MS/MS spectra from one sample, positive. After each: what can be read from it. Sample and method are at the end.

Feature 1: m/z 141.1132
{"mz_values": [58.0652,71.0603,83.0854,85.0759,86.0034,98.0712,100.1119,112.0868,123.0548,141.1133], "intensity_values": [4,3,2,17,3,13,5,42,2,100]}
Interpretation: Likely formula C6H12N4 ([M+H]+, ion C6H13N4+). Class: Diazinanes. (p = 0.99). RT 9.6 min.
Possible structures for C6H12N4 [M+H]+ (probability): Methenamine, C1N2CN3CN1CN(C2)C3: 30% | 1,3,5,7-tetrazatricyclo[5.1.1.13,5]decane, C1N2CN1CN1CN(C1)C2: 27% | something else: 43%

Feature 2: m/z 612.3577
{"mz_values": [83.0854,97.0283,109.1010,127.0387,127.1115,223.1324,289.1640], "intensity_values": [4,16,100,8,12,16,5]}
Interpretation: Likely formula C28H50O13 ([M+NH4]+, ion C28H54NO13+). Class: Saccharolipids. (p = 0.99). RT 9.6 min.
Possible structures for C28H50O13 [M+NH4]+ (probability): CCCCCCCC(=O)OCC1OC(OC2(COC(=O)CCCCCCC)OC(CO)C(O)C2O)C(O)C(O)C1O: 7% | CCCCCCCC(=O)OCC1OC(OC2(CO)OC(COC(=O)CCCCCCC)C(O)C2O)C(O)C(O)C1O: 7% | CC(C)CCCCC(=O)OCC1OC(OC2(COC(=O)CCCCC(C)C)OC(CO)C(O)C2O)C(O)C(O)C1O (in silico): 5% | CCCCCCCC(=O)OCC1OC(OC2(CO)OC(CO)C(O)C2OC(=O)CCCCCCC)C(O)C(O)C1O: 5% | CC(C)CCCCC(=O)OCC1OC(OC2(CO)OC(COC(=O)CCCCC(C)C)C(O)C2O)C(O)C(O)C1O (in silico): 4% | something else: 72%

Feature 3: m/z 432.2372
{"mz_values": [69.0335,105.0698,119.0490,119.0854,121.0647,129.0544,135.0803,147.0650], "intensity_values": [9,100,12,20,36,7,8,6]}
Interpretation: Likely formula C24H30O6 ([M+NH4]+, ion C24H34NO6+). (p = 0.95). RT 9.7 min.

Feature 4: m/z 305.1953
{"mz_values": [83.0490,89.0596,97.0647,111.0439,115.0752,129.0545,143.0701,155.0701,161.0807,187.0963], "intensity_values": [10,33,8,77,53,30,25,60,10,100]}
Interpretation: Likely formula C15H28O6 ([M+H]+, ion C15H29O6+). Class: Fatty Acyls. (p = 1.00). RT 9.8 min.

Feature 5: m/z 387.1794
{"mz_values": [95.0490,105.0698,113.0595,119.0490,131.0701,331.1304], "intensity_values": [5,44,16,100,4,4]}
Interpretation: Best ion formula, uncertain: C22H27O6+. (p = 0.84). RT 9.9 min.

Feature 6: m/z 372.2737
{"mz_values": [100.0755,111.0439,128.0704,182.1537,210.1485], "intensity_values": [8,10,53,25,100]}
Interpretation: The ion is C20H38NO5+. (p = 0.99). RT 9.9 min.

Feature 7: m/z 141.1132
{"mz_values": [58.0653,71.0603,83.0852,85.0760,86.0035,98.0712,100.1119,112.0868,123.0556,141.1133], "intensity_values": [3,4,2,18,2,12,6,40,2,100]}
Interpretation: Likely formula C6H12N4 ([M+H]+, ion C6H13N4+). Class: Diazinanes. (p = 0.98). RT 10.1 min.
Possible structures for C6H12N4 [M+H]+ (probability): Methenamine, C1N2CN3CN1CN(C2)C3: 30% | 1,3,5,7-tetrazatricyclo[5.1.1.13,5]decane, C1N2CN1CN1CN(C1)C2: 27% | something else: 43%

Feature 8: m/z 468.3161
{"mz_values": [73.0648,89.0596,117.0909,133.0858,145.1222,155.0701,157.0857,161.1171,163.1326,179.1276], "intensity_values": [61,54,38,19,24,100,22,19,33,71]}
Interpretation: Likely formula C22H42O9 ([M+NH4]+, ion C22H46NO9+). (p = 0.98). RT 10.1 min.
Possible structures for C22H42O9 [M+NH4]+ (probability): CCCCOCCOCCOC(=O)CCCCC(=O)OCCOCCOCCOCC (in silico): 12% | CCCCOCCOCCOC(=O)CCCCC(=O)OCCOCCOCCCCO (in silico): 3% | something else: 85%

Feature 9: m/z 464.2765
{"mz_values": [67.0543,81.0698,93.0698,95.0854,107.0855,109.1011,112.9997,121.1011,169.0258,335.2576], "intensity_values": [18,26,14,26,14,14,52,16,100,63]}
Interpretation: Likely formula C22H39O7P ([M+NH4]+, ion C22H43NO7P+). Class: Glycerophospholipids. (p = 0.97). RT 10.3 min.
Possible structures for C22H39O7P [M+NH4]+ (probability): CCC=CCC=CCC=CCCCCCCCC(=O)OCC(O)COP(=O)(O)OC (in silico): 16% | CCC=CCC=CCC=CCCCCCCCC(=O)OC(CO)COP(=O)(O)OC (in silico): 3% | something else: 81%

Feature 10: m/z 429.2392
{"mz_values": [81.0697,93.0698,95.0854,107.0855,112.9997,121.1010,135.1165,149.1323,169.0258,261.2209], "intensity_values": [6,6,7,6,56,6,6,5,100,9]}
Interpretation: The ion is C22H38O6P+. This ion alone may not settle the call. (p = 0.91). RT 10.3 min.

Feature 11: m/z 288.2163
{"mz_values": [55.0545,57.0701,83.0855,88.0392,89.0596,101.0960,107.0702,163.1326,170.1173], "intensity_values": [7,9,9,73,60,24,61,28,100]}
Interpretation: The ion is C15H30NO4+. (p = 0.99). RT 10.3 min.

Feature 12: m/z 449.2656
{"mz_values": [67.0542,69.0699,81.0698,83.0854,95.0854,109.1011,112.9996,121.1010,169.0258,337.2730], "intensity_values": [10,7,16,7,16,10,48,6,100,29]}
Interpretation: Likely formula C22H41O7P ([M+H]+, ion C22H42O7P+). Class: Glycerophospholipids. (p = 0.95). RT 10.4 min.
Possible structures for C22H41O7P [M+H]+ (probability): CCCCCC=CCC=CCCCCCCCC(=O)OCC(O)COP(=O)(O)OC: 44% | CCCCCC=CCC=CCCCCCCCC(=O)OC(CO)COP(=O)(O)OC (in silico): 5% | something else: 51%

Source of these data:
Species: Nicotiana benthamiana
Instrument: Q Exactive
Preparation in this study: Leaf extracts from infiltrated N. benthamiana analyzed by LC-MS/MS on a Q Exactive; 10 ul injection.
Material: leaf
Treatment: no labeled substrate
Genotype: empty vector
Dataset: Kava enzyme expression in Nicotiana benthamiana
